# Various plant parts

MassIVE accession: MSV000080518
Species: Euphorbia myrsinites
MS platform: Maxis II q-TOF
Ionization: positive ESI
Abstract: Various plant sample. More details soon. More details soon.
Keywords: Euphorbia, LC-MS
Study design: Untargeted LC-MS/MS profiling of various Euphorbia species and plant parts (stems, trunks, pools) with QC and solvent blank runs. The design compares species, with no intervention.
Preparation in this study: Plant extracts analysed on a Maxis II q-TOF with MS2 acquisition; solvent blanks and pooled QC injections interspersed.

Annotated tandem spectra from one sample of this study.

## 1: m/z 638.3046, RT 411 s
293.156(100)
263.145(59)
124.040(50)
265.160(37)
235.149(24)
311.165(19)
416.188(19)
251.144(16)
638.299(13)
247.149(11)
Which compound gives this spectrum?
Unassigned.

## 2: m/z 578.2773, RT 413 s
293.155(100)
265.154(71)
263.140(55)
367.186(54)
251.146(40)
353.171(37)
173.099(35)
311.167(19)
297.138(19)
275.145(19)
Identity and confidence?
Not annotated.

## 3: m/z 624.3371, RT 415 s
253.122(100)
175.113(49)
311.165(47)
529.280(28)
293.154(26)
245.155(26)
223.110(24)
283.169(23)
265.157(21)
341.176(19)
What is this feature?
Ion formula C32H50NO11+; adduct and structure open. Estimated probability 0.91.
Peak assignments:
m/z 223.110 C16H15O+
m/z 253.122 C17H17O2+
m/z 265.157 C19H21O+
m/z 283.169 C19H23O2+
m/z 293.154 C20H21O2+
m/z 311.165 C23H21N+•
m/z 341.176 C24H23NO+•
m/z 529.280 C30H41O8+ (loss of C2H9NO3)

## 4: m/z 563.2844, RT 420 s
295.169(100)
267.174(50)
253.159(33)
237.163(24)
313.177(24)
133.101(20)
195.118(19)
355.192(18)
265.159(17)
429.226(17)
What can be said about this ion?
C30H43O10+; most likely C30H42O10 as [M+H]+. No structure assigned. Estimated probability 0.92.
Peak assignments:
m/z 237.163 C18H21+
m/z 253.159 C18H21O+
m/z 265.159 C19H21O+
m/z 267.174 C19H23O+
m/z 295.169 C20H23O2+
m/z 313.177 C20H25O3+
m/z 429.226 C25H33O6+ (loss of C5H10O4)
Candidates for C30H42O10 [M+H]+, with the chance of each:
CCC(=O)OC1C(C)CC2(OC(C)=O)C(=O)C3(C)OCC4(C(OC(=O)CC)CC5C(C34)C5(C)C)C(OC(C)=O)C12 (in silico), p=12%
other, p=88%

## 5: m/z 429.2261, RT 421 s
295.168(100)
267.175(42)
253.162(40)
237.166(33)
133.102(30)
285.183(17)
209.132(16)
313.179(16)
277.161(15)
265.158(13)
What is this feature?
Ion formula C25H33O6+; adduct and structure open. Estimated probability 0.97.
Peak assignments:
m/z 209.132 C16H17+
m/z 253.162 C11H25O6+ (loss of C14H8)
m/z 265.158 C19H21O+ (loss of C6H12O5)
m/z 285.183 C19H25O2+ (loss of C6H8O4)
m/z 295.168 C20H23O2+ (loss of C5H10O4)
m/z 313.179 C20H25O3+ (loss of C5H8O3)
